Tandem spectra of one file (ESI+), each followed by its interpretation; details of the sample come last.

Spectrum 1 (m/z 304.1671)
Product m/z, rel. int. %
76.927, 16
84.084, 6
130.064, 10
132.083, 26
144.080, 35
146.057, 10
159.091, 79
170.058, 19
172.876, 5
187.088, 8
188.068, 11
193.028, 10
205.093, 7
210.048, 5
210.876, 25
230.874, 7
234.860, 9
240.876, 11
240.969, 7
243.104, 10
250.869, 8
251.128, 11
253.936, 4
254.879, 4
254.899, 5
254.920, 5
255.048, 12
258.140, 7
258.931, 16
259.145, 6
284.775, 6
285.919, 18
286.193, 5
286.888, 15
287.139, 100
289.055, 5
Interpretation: Ion C16H22N3O3+, likely [M+H]+ of C16H21N3O3; structure open. Likely class: Carboxylic acids and derivatives. RT = 6.9 min.
Structure candidates for C16H21N3O3 [M+H]+, most likely first: 0.15 tryptophylvaline, CC(C)C(NC(=O)C(N)Cc1c[nH]c2ccccc12)C(=O)O; 0.06 Val-trp, CC(C)C(N)C(=O)NC(Cc1c[nH]c2ccccc12)C(=O)O; 0.79 other
Peaks: m/z 144.080 C10H10N+; m/z 146.057 C4H8N3O3+; m/z 159.091 C10H11N2+; m/z 251.128 C12H17N3O3+•; m/z 259.145 C15H19N2O2+ loss of CH3NO; m/z 287.139 C16H19N2O3+ loss of NH3

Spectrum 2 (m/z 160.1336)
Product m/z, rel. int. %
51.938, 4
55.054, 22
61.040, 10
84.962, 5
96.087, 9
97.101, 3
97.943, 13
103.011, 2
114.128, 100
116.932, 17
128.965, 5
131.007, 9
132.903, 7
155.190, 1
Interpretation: Ion formula C8H18NO2+; adduct and structure open. Likely class: Carboxylic acids and derivatives. RT = 8.0 min.
Peaks: m/z 55.054 C4H7+; m/z 114.128 C7H16N+ loss of CH2O2

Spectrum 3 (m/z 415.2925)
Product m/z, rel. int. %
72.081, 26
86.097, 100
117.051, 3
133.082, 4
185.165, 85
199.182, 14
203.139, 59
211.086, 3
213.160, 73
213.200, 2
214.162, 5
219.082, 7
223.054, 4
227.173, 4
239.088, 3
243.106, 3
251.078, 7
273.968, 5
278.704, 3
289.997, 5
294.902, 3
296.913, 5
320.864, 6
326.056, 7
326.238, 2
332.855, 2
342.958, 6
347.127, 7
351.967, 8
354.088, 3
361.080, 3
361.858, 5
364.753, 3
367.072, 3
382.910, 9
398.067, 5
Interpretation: Ion C20H39N4O5+, likely [M+H]+ of C20H38N4O5; structure open. Likely class: Polypeptides. RT = 8.4 min.
Peaks: m/z 72.081 C4H10N+; m/z 86.097 C5H12N+; m/z 185.165 C10H21N2O+; m/z 199.182 C11H23N2O+; m/z 203.139 C9H19N2O3+; m/z 213.160 C11H21N2O2+; m/z 219.082 C16H11O+

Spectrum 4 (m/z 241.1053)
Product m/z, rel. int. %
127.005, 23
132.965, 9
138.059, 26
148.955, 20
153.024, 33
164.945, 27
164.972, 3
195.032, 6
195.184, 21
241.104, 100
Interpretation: No confident match or formula. RT = 8.6 min

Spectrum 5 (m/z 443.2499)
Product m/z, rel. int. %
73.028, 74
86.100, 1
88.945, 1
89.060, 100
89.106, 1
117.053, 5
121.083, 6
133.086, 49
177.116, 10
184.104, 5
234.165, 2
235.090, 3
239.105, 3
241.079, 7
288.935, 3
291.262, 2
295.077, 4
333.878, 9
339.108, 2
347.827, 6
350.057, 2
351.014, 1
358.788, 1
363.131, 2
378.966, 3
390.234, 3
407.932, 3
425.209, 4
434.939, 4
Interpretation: Ion formula C19H39O11+; adduct and structure open. Another ion of the same compound would help confirm this. RT = 8.7 min.
Peaks: m/z 73.028 C3H5O2+; m/z 89.060 C4H9O2+; m/z 133.086 C6H13O3+

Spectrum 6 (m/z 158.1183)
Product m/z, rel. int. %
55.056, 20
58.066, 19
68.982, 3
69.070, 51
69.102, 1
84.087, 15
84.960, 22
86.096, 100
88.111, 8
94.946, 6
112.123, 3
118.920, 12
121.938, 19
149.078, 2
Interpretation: Ion formula C8H16NO2+; adduct and structure open. RT = 9.0 min.
Peaks: m/z 58.066 C3H8N+; m/z 69.070 C5H9+ loss of C3H7NO2; m/z 86.096 C5H12N+ loss of C3H4O2

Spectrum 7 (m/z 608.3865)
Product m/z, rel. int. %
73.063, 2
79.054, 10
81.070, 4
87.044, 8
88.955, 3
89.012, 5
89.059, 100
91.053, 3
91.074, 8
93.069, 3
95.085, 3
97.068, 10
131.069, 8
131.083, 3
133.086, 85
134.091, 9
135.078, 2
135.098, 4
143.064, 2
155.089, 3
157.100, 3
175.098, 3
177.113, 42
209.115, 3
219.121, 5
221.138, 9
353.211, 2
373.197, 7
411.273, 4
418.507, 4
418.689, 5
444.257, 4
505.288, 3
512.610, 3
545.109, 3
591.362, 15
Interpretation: HO-PEG13-OH, OCCOCCOCCOCCOCCOCCOCCOCCOCCOCCOCCOCCOCCO; C26H54O14, [M+NH4]+. No standard was run. Likely class: Organooxygen compounds. RT = 9.4 min.
Structure candidates for C26H54O14 [M+NH4]+, most likely first: 0.92 HO-PEG13-OH, OCCOCCOCCOCCOCCOCCOCCOCCOCCOCCOCCOCCOCCO; 0.08 other
Peaks: m/z 79.054 C6H7+; m/z 81.070 C6H9+; m/z 87.044 C4H7O2+; m/z 89.059 C4H9O2+ (*CCOCCO); m/z 133.086 C6H13O3+ (*CCOCCOCCO); m/z 177.113 C8H17O4+ (*CCOCCOCCOCCO); m/z 591.362 C26H55O14+ loss of NH3

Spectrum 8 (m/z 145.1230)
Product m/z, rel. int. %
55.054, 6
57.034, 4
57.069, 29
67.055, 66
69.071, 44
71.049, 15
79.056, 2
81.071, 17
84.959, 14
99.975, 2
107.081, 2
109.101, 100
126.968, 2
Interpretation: Ion C8H17O2+, likely [M+H]+ of C8H16O2; structure open. RT = 9.5 min.
Peaks: m/z 55.054 C4H7+ loss of C4H10O2; m/z 57.069 C4H9+ loss of C4H8O2; m/z 67.055 C5H7+ loss of C3H10O2; m/z 69.071 C5H9+ loss of C3H8O2; m/z 71.049 C4H7O+ loss of C4H10O; m/z 81.071 C6H9+ loss of C2H8O2; m/z 109.101 C8H13+ loss of 2 H2O

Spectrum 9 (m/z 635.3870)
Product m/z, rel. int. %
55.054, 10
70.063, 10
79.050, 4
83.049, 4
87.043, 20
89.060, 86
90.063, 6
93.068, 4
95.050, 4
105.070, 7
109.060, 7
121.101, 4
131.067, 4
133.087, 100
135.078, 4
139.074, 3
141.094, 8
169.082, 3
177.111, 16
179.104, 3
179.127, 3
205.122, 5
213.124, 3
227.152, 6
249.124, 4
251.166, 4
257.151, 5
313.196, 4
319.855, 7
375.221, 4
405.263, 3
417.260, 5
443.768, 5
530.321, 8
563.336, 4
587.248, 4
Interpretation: Ion formula C28H59O15+; adduct and structure open. Another ion of the same compound would help confirm this. RT = 9.6 min.
Peaks: m/z 55.054 C4H7+; m/z 89.060 C4H9O2+; m/z 105.070 C8H9+; m/z 121.101 C9H13+; m/z 133.087 C6H13O3+; m/z 205.122 C13H17O2+

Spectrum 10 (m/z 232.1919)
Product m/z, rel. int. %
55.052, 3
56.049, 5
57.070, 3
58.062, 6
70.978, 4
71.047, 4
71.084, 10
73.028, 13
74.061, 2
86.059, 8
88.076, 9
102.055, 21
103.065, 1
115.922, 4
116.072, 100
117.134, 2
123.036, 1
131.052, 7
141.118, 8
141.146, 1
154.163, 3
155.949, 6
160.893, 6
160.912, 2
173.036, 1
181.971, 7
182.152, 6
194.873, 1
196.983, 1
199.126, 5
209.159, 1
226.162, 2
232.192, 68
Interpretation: Ion formula C12H26NO3+; adduct and structure open. Likely class: Carboxylic acids and derivatives. RT = 10.3 min.
Peaks: m/z 56.049 C3H6N+; m/z 73.028 C3H5O2+; m/z 88.076 C4H10NO+; m/z 102.055 C4H8NO2+; m/z 116.072 C5H10NO2+; m/z 232.192 C12H26NO3+ precursor

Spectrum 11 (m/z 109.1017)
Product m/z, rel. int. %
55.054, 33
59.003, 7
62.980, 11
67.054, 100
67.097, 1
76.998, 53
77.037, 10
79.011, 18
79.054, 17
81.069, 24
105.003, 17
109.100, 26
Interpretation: Ion formula C8H13+; adduct and structure open. RT = 10.7 min.
Peaks: m/z 55.054 C4H7+ loss of C4H6; m/z 67.054 C5H7+ loss of C3H6; m/z 79.054 C6H7+ loss of C2H6; m/z 81.069 C6H9+ loss of C2H4; m/z 109.100 C8H13+ precursor

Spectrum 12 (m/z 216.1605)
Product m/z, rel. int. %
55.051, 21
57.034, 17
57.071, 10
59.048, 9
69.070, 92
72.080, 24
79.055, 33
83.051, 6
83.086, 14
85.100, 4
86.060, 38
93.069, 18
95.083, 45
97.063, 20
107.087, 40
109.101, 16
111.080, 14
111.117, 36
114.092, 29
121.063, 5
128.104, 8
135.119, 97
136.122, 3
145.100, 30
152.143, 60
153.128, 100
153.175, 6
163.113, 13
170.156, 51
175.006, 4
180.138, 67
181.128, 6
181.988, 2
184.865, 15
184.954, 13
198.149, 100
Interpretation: Ion C11H22NO3+, likely [M+H]+ of C11H21NO3; structure open. RT = 11.3 min.
Structure candidates for C11H21NO3 [M+H]+, most likely first: 0.19 11-amino-11-oxoundecanoic acid, NC(=O)CCCCCCCCCC(=O)O (in silico); 0.03 11-amino-2-oxoundecanoic acid, NCCCCCCCCCC(=O)C(=O)O; 0.78 other
Peaks: m/z 57.034 C3H5O+; m/z 57.071 C4H9+; m/z 59.048 C3H7O+; m/z 69.070 C5H9+; m/z 79.055 C6H7+; m/z 83.086 C6H11+; m/z 86.060 C4H8NO+; m/z 93.069 C7H9+; m/z 109.101 C8H13+; m/z 111.117 C8H15+; m/z 114.092 C6H12NO+; m/z 152.143 C10H18N+ loss of CH2O2 + H2O; m/z 153.128 C10H17O+ loss of CH5NO2; m/z 163.113 C11H15O+ loss of 2 H2O + NH3; m/z 180.138 C11H18NO+ loss of 2 H2O; m/z 198.149 C11H20NO2+ loss of H2O

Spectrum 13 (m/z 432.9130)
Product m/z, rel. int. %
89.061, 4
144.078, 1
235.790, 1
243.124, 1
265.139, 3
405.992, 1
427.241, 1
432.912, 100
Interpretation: Unknown. RT = 11.8 min

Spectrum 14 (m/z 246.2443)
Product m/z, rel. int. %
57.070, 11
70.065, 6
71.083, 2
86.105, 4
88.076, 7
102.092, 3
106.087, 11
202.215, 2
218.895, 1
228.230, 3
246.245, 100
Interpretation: Ion formula C14H32NO2+; adduct and structure open. RT = 12.2 min.
Peaks: m/z 57.070 C4H9+; m/z 246.245 C14H32NO2+ precursor

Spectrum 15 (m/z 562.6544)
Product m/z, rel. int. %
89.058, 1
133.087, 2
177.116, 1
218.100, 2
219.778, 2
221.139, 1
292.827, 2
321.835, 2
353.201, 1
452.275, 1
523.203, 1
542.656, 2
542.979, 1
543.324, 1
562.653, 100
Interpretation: Not annotated. RT = 12.5 min

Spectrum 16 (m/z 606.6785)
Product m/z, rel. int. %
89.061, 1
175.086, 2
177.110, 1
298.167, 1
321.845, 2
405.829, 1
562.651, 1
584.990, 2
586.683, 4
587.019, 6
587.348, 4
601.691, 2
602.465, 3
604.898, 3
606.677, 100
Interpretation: No confident match or formula. RT = 12.6 min

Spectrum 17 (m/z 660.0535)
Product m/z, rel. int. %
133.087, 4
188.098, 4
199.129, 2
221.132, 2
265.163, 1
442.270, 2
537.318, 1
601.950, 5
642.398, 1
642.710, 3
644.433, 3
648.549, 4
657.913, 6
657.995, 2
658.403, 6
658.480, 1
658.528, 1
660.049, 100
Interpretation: Unknown. RT = 13.0 min

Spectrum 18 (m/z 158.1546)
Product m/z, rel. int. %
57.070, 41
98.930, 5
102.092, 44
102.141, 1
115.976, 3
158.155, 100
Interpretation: Ion C9H20NO+, likely [M+H]+ of C9H19NO; structure open. RT = 13.0 min.
Structure candidates for C9H19NO [M+H]+, most likely first: 0.42 N,N-dibutylformamide, CCCCN(C=O)CCCC; 0.58 other
Peaks: m/z 57.070 C4H9+; m/z 102.092 C5H12NO+ loss of C4H8; m/z 158.155 C9H20NO+ precursor

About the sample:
Source: Mus musculus
Instrument: 6545 Q-TOF LC/MS
Health: healthy
Material: bronchoalveolar lavage fluid
Extract: chloroform-methanol-water (1:3:1)
Latitude and longitude as deposited: 40.00 N, 83.02 W
Treatment: untreated
Project: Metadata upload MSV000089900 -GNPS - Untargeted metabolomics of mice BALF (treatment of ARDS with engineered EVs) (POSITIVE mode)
